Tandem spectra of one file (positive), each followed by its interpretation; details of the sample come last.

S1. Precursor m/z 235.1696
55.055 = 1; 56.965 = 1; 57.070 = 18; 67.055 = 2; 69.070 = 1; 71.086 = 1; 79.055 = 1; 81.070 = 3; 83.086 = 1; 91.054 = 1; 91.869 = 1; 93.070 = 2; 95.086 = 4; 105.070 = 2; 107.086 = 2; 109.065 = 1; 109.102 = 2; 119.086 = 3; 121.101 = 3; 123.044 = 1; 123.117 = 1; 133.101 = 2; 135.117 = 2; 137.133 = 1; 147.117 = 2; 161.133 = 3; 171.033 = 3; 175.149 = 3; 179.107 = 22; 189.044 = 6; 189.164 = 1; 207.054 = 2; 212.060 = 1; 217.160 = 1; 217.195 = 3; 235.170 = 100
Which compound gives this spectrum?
The ion is C15H23O2+. Confidence 1.00. Retention 6.3 min.
Annotated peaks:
57.070: C4H9+
67.055: C5H7+
69.070: C5H9+
79.055: C6H7+
81.070: C6H9+
91.054: C7H7+
93.070: C7H9+
95.086: C7H11+
105.070: C8H9+
107.086: C8H11+
109.102: C8H13+
119.086: C9H11+
121.101: C9H13+
123.044: C7H7O2+
123.117: C9H15+
133.101: C10H13+
135.117: C10H15+
147.117: C11H15+ (loss of C4H8O2)
161.133: C12H17+ (loss of C3H6O2)
175.149: C13H19+ (loss of C2H4O2)
179.107: C11H15O2+ (loss of C4H8)
189.164: C14H21+ (loss of CH2O2)
235.170: C15H23O2+ (precursor)

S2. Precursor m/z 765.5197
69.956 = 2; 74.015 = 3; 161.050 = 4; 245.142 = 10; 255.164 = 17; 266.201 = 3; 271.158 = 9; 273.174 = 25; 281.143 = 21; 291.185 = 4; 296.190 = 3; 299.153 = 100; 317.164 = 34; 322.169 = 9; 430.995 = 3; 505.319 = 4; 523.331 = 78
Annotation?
Not annotated. Retention 6.3 min.

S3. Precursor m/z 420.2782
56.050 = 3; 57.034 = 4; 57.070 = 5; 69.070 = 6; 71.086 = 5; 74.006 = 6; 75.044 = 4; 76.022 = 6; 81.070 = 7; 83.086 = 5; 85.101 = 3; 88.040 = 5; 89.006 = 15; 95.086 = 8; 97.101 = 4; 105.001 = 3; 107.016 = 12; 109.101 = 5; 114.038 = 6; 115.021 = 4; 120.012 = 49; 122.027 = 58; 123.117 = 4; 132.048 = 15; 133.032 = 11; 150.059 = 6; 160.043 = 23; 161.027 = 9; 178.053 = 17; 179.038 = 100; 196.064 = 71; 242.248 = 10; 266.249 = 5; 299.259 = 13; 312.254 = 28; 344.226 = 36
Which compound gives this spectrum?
Likely formula C21H41NO5S ([M+H]+, ion C21H42NO5S+). Class: Carboxylic acids and derivatives. Confidence 0.93. Retention 6.3 min.
Annotated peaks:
57.034: C3H5O+
57.070: C4H9+
69.070: C5H9+
71.086: C5H11+
74.006: C2H4NS+
75.044: C3H7O2+
76.022: C2H6NS+
81.070: C6H9+
83.086: C6H11+
88.040: C3H6NO2+
89.006: C3H5OS+
95.086: C7H11+
107.016: C3H7O2S+
109.101: C8H13+
114.038: C5H8NS+
115.021: C5H7OS+
120.012: C3H6NO2S+
122.027: C3H8NO2S+
123.117: C9H15+
132.048: C5H10NOS+
133.032: C5H9O2S+
150.059: C5H12NO2S+
160.043: C6H10NO2S+
161.027: C6H9O3S+
178.053: C6H12NO3S+
179.038: C6H11O4S+
196.064: C6H14NO4S+
242.248: C15H32NO+
266.249: C17H32NO+
299.259: C18H35O3+
312.254: C18H34NO3+
344.226: C18H34NO3S+ (loss of C3H8O2)
Ranked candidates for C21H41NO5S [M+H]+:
CCCCCCCCCCCCCCC(=O)NC(CSCC(O)CO)C(=O)O (in silico), p=0.23
none of these, p=0.77

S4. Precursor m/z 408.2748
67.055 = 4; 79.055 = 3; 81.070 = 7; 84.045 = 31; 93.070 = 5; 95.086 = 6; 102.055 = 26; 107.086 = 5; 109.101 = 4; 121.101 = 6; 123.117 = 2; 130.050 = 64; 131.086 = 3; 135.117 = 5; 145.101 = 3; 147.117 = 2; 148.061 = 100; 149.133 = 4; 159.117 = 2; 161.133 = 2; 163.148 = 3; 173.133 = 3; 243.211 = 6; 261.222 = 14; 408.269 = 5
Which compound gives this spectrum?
Level 3: related to FA 19:2 amide of glutamic acid, with -CH4 (-16.0313 Da). So [M+H]+ of C23H37NO5. Retention 6.3 min.
Annotated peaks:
67.055: C5H7+
79.055: C6H7+
81.070: C6H9+
84.045: C4H6NO+
93.070: C7H9+
95.086: C7H11+
102.055: C4H8NO2+
107.086: C8H11+
109.101: C8H13+
121.101: C9H13+
123.117: C9H15+
130.050: C5H8NO3+
131.086: C10H11+
135.117: C10H15+
145.101: C11H13+
147.117: C11H15+
148.061: C5H10NO4+
149.133: C11H17+
159.117: C12H15+
161.133: C12H17+
163.148: C12H19+
243.211: C18H27+
261.222: C18H29O+

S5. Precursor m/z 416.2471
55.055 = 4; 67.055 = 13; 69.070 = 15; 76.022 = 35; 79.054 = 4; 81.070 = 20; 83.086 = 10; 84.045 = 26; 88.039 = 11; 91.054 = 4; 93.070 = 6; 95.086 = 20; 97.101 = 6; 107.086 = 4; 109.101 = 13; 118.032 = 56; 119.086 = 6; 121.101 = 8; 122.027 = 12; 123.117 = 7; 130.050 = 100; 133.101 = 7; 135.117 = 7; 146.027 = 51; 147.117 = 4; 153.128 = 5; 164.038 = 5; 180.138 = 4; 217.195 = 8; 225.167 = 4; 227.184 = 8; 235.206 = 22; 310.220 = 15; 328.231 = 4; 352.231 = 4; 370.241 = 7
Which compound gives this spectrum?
Likely formula C21H37NO5S ([M+H]+, ion C21H38NO5S+). Class: Carboxylic acids and derivatives. Confidence 0.89. Retention 6.3 min.
Annotated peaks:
55.055: C4H7+
67.055: C5H7+
69.070: C5H9+
76.022: C2H6NS+
79.054: C6H7+
81.070: C6H9+
83.086: C6H11+
84.045: C4H6NO+
88.039: C3H6NO2+
93.070: C7H9+
95.086: C7H11+
97.101: C7H13+
107.086: C8H11+
109.101: C8H13+
118.032: C4H8NOS+
119.086: C9H11+
121.101: C9H13+
122.027: C3H8NO2S+
123.117: C9H15+
130.050: C5H8NO3+
133.101: C10H13+
135.117: C10H15+
146.027: C5H8NO2S+
147.117: C11H15+
153.128: C10H17O+
164.038: C5H10NO3S+
180.138: C11H18NO+
217.195: C16H25+
227.184: C14H27S+
235.206: C16H27O+
310.220: C18H32NOS+
328.231: C18H34NO2S+ (loss of C3H4O3)
370.241: C20H36NO3S+ (loss of CH2O2)

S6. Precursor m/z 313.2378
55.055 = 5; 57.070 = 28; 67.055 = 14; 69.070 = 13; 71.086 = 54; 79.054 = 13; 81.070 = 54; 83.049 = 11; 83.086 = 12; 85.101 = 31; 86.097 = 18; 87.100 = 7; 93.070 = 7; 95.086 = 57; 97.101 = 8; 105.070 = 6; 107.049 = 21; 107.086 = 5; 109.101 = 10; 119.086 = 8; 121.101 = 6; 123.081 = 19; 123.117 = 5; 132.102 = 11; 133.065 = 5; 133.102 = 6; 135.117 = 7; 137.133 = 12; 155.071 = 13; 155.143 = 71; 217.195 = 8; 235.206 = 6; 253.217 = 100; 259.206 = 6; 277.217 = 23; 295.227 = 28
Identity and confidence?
Formula only (level 4): C18H32O4, [M+H]+. Retention 6.3 min.
Annotated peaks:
55.055: C4H7+
57.070: C4H9+
67.055: C5H7+
69.070: C5H9+
71.086: C5H11+
79.054: C6H7+
81.070: C6H9+
83.049: C5H7O+
83.086: C6H11+
85.101: C6H13+
93.070: C7H9+
95.086: C7H11+
97.101: C7H13+
105.070: C8H9+
107.049: C7H7O+
107.086: C8H11+
109.101: C8H13+
119.086: C9H11+
121.101: C9H13+
123.081: C8H11O+
123.117: C9H15+
133.065: C9H9O+
135.117: C10H15+
137.133: C10H17+
155.071: C8H11O3+
155.143: C10H19O+
217.195: C16H25+ (loss of C2H8O4)
235.206: C16H27O+ (loss of C2H6O3)
253.217: C16H29O2+ (loss of C2H4O2)
259.206: C18H27O+ (loss of 3 H2O)
277.217: C18H29O2+ (loss of 2 H2O)
295.227: C18H31O3+ (loss of H2O)

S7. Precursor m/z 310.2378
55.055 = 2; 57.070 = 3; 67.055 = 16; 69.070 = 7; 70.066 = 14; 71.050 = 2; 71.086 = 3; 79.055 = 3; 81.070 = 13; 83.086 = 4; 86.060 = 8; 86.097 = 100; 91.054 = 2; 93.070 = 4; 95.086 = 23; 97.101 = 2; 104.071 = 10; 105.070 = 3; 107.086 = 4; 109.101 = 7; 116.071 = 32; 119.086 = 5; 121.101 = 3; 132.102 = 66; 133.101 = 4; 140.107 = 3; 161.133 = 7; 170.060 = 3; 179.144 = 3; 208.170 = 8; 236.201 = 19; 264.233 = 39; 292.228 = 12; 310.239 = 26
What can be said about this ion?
The ion is C18H32NO3+. Class: Carboxylic acids and derivatives. Confidence 1.00. Retention 6.4 min.
Annotated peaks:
67.055: C5H7+
69.070: C5H9+
70.066: C4H8N+
81.070: C6H9+
83.086: C6H11+
86.060: C4H8NO+
86.097: C5H12N+
95.086: C7H11+
104.071: C4H10NO2+
107.086: C8H11+
109.101: C8H13+
116.071: C5H10NO2+
119.086: C9H11+
132.102: C6H14NO2+
161.133: C12H17+
208.170: C13H22NO+
236.201: C15H26NO+ (loss of C3H6O2)
264.233: C17H30NO+ (loss of CH2O2)
292.228: C18H30NO2+ (loss of H2O)
310.239: C18H32NO3+ (precursor)

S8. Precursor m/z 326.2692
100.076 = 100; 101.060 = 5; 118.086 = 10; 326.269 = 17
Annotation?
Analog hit: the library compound | CCCCCCCCCCCCC(=O)NC(C(=O)O)C(C)C | [M+H]+ | delta +12.0000 | +C. Formula C19H35NO3, [M+H]+. Retention 6.4 min.
Annotated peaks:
100.076: C5H10NO+
101.060: C5H9O2+
118.086: C5H12NO2+
326.269: C19H36NO3+ (precursor)

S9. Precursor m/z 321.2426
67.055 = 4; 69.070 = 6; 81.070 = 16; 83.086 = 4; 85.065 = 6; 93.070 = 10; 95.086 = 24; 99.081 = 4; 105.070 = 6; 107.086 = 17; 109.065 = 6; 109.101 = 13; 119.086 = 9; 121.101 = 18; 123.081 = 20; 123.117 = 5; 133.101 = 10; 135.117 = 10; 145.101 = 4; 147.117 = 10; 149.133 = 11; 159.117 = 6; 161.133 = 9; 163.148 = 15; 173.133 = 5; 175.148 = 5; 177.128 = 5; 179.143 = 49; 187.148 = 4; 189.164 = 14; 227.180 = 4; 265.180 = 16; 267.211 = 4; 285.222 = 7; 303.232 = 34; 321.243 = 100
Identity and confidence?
Likely formula C20H32O3 ([M+H]+, ion C20H33O3+). Confidence 0.80. Retention 6.4 min.
Annotated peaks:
67.055: C5H7+
69.070: C5H9+
81.070: C6H9+
83.086: C6H11+
85.065: C5H9O+
93.070: C7H9+
95.086: C7H11+
99.081: C6H11O+
105.070: C8H9+
107.086: C8H11+
109.065: C7H9O+
109.101: C8H13+
119.086: C9H11+
121.101: C9H13+
123.081: C8H11O+
123.117: C9H15+
133.101: C10H13+
135.117: C10H15+
145.101: C11H13+
147.117: C11H15+
149.133: C11H17+
159.117: C12H15+
161.133: C12H17+
163.148: C12H19+
173.133: C13H17+
175.148: C13H19+
177.128: C12H17O+
179.143: C12H19O+
187.148: C14H19+
189.164: C14H21+
227.180: C17H23+ (loss of C3H10O3)
265.180: C16H25O3+ (loss of C4H8)
267.211: C20H27+ (loss of 3 H2O)
285.222: C20H29O+ (loss of 2 H2O)
303.232: C20H31O2+ (loss of H2O)
321.243: C20H33O3+ (precursor)

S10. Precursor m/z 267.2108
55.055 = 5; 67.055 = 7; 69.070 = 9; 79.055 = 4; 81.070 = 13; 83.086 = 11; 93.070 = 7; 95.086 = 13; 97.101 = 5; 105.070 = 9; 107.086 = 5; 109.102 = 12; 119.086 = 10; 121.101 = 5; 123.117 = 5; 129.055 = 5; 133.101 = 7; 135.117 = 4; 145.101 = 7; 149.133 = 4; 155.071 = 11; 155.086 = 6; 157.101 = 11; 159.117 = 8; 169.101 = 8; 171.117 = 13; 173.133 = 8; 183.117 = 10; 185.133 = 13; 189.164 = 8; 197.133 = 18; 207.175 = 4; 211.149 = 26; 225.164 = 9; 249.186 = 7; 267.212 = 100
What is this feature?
The ion is C20H27+. Confidence 1.00. Retention 6.4 min.
Annotated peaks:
55.055: C4H7+
67.055: C5H7+
69.070: C5H9+
79.055: C6H7+
81.070: C6H9+
83.086: C6H11+
93.070: C7H9+
95.086: C7H11+
97.101: C7H13+
105.070: C8H9+
107.086: C8H11+
109.102: C8H13+
119.086: C9H11+
121.101: C9H13+
123.117: C9H15+
133.101: C10H13+
135.117: C10H15+
145.101: C11H13+
149.133: C11H17+
155.086: C12H11+
157.101: C12H13+
159.117: C12H15+
169.101: C13H13+ (loss of C7H14)
171.117: C13H15+ (loss of C7H12)
173.133: C13H17+ (loss of C7H10)
183.117: C14H15+ (loss of C6H12)
185.133: C14H17+ (loss of C6H10)
189.164: C14H21+ (loss of C6H6)
197.133: C15H17+ (loss of C5H10)
211.149: C16H19+ (loss of C4H8)
225.164: C17H21+ (loss of C3H6)
267.212: C20H27+ (precursor)

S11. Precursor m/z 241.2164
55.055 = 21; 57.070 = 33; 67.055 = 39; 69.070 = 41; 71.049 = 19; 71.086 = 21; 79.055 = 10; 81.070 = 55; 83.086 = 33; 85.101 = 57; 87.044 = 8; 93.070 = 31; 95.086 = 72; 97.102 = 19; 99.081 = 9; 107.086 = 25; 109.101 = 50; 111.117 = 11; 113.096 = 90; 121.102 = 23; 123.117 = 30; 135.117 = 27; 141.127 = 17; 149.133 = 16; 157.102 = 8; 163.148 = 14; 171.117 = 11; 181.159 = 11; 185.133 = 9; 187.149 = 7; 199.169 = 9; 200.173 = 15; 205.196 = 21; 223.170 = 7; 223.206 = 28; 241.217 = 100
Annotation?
The ion is C15H29O2+. Confidence 1.00. Retention 6.4 min.
Annotated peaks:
55.055: C4H7+
57.070: C4H9+
67.055: C5H7+
69.070: C5H9+
71.049: C4H7O+
71.086: C5H11+
79.055: C6H7+
81.070: C6H9+
83.086: C6H11+
85.101: C6H13+
87.044: C4H7O2+
93.070: C7H9+
95.086: C7H11+
97.102: C7H13+
99.081: C6H11O+
107.086: C8H11+
109.101: C8H13+
111.117: C8H15+
113.096: C7H13O+
121.102: C9H13+
123.117: C9H15+
141.127: C9H17O+
163.148: C12H19+ (loss of C3H10O2)
181.159: C12H21O+ (loss of C3H8O)
199.169: C12H23O2+ (loss of C3H6)
205.196: C15H25+ (loss of 2 H2O)
223.206: C15H27O+ (loss of H2O)
241.217: C15H29O2+ (precursor)

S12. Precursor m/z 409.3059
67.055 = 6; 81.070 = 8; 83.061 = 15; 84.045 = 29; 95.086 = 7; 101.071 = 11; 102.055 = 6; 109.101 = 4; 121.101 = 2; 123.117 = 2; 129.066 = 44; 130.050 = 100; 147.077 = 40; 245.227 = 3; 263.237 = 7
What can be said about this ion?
Likely formula C23H40N2O4 ([M+H]+, ion C23H41N2O4+). Class: Carboxylic acids and derivatives. Confidence 0.93. Retention 6.4 min.
Annotated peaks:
67.055: C5H7+
81.070: C6H9+
83.061: C4H7N2+
84.045: C4H6NO+
95.086: C7H11+
101.071: C4H9N2O+
102.055: C4H8NO2+
129.066: C5H9N2O2+
130.050: C5H8NO3+
147.077: C5H11N2O3+
263.237: C18H31O+

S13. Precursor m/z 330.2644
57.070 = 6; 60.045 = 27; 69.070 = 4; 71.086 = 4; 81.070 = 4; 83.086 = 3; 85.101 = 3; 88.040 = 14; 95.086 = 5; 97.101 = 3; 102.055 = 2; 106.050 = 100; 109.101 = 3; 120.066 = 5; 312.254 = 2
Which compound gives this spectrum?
Likely formula C18H35NO4 ([M+H]+, ion C18H36NO4+). Class: Carboxylic acids and derivatives. Confidence 1.00. Retention 6.4 min.
Annotated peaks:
57.070: C4H9+
60.045: C2H6NO+
81.070: C6H9+
88.040: C3H6NO2+
95.086: C7H11+
106.050: C3H8NO3+
120.066: C4H10NO3+

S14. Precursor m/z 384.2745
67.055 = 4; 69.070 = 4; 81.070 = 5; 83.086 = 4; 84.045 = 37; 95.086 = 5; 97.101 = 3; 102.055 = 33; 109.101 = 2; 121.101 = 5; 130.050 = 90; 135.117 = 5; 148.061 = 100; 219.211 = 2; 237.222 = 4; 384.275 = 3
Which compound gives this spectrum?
[M+H]+ of FA 16:1 amide of glutamic acid, C21H37NO5; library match, given at the level the spectrum supports. Retention 6.5 min.
Annotated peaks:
81.070: C6H9+
83.086: C6H11+
84.045: C4H6NO+
95.086: C7H11+
97.101: C7H13+
102.055: C4H8NO2+
109.101: C8H13+
121.101: C9H13+
130.050: C5H8NO3+
135.117: C10H15+
148.061: C5H10NO4+
219.211: C16H27+
237.222: C16H29O+
384.275: C21H38NO5+ (precursor)

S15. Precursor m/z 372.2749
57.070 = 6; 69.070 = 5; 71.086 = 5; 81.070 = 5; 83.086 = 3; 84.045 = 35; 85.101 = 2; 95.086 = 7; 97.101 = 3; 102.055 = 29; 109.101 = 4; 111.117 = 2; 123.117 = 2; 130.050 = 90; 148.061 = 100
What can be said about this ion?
Likely formula C20H37NO5 ([M+H]+, ion C20H38NO5+). Class: Carboxylic acids and derivatives. Confidence 1.00. Retention 6.5 min.
Annotated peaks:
57.070: C4H9+
69.070: C5H9+
71.086: C5H11+
81.070: C6H9+
84.045: C4H6NO+
95.086: C7H11+
102.055: C4H8NO2+
130.050: C5H8NO3+
148.061: C5H10NO4+
Ranked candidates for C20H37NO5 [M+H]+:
2-(pentadecanoylamino)pentanedioic acid, CCCCCCCCCCCCCCC(=O)NC(CCC(=O)O)C(=O)O (in silico), p=0.10
none of these, p=0.90

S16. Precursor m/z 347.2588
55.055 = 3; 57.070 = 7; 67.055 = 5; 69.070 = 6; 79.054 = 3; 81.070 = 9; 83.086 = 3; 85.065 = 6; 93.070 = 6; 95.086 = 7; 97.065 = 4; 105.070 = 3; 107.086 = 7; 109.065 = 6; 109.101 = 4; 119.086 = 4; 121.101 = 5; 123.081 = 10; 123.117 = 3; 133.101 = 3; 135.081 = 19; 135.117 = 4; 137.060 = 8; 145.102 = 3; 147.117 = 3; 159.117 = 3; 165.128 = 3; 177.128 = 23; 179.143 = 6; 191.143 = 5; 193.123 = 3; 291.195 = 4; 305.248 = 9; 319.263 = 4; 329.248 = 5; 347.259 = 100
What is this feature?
The ion is C22H35O3+. Confidence 0.98. Retention 6.5 min.
Annotated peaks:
55.055: C4H7+
57.070: C4H9+
67.055: C5H7+
69.070: C5H9+
79.054: C6H7+
81.070: C6H9+
83.086: C6H11+
85.065: C5H9O+
93.070: C7H9+
95.086: C7H11+
97.065: C6H9O+
105.070: C8H9+
107.086: C8H11+
109.065: C7H9O+
109.101: C8H13+
119.086: C9H11+
121.101: C9H13+
123.081: C8H11O+
123.117: C9H15+
133.101: C10H13+
135.081: C9H11O+
135.117: C10H15+
137.060: C8H9O2+
145.102: C11H13+
147.117: C11H15+
159.117: C12H15+
165.128: C11H17O+
177.128: C12H17O+
179.143: C12H19O+
191.143: C13H19O+
193.123: C12H17O2+
291.195: C18H27O3+ (loss of C4H8)
305.248: C20H33O2+ (loss of C2H2O)
319.263: C21H35O2+ (loss of CO)
329.248: C22H33O2+ (loss of H2O)
347.259: C22H35O3+ (precursor)
Ranked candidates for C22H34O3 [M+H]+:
CCCC=Cc1oc(C=CCCCCCCCCC(=O)O)c(C)c1C (in silico), p=0.10
none of these, p=0.90

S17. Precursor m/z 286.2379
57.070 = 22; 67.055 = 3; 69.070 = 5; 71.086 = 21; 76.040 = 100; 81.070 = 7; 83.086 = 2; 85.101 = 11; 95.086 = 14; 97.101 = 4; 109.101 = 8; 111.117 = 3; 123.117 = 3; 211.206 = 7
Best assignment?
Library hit: Gly-C14:0; C16H31NO3; [M+H]+; CCCCCCCCCCCCCC(=O)NCC(=O)O. The spectrum does not place double bonds or branches. (Organic acids and derivatives > Carboxylic acids and derivatives). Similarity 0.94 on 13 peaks. Retention 6.5 min.
Annotated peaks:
57.070: C4H9+
67.055: C5H7+
69.070: C5H9+
71.086: C5H11+
76.040: C2H6NO2+
81.070: C6H9+
83.086: C6H11+
85.101: C6H13+
95.086: C7H11+
97.101: C7H13+
109.101: C8H13+
111.117: C8H15+
123.117: C9H15+

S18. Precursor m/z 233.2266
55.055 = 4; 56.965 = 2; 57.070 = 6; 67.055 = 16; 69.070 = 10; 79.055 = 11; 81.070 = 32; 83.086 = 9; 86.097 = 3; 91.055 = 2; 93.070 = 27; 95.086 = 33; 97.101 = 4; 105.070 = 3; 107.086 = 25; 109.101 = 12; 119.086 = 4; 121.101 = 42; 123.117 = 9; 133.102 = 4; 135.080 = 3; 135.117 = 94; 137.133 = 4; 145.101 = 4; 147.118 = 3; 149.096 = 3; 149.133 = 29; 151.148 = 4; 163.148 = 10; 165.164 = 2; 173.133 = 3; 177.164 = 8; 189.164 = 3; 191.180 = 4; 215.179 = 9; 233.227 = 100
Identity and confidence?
The ion is C17H29+. Confidence 1.00. Retention 6.5 min.
Annotated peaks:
55.055: C4H7+
57.070: C4H9+
67.055: C5H7+
69.070: C5H9+
79.055: C6H7+
81.070: C6H9+
83.086: C6H11+
93.070: C7H9+
95.086: C7H11+
97.101: C7H13+
107.086: C8H11+
109.101: C8H13+
119.086: C9H11+
121.101: C9H13+
123.117: C9H15+
135.117: C10H15+ (loss of C7H14)
137.133: C10H17+ (loss of C7H12)
149.133: C11H17+ (loss of C6H12)
151.148: C11H19+ (loss of C6H10)
163.148: C12H19+ (loss of C5H10)
177.164: C13H21+ (loss of C4H8)
191.180: C14H23+ (loss of C3H6)
233.227: C17H29+ (precursor)

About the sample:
Organism listed for the study: Bacteria
Acquired on: Q Exactive
Preparation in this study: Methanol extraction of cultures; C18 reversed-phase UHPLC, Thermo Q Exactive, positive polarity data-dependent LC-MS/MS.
Treatment: iron added
Strain: JB182
Dataset: Cheese culture extracts 20190516
MassIVE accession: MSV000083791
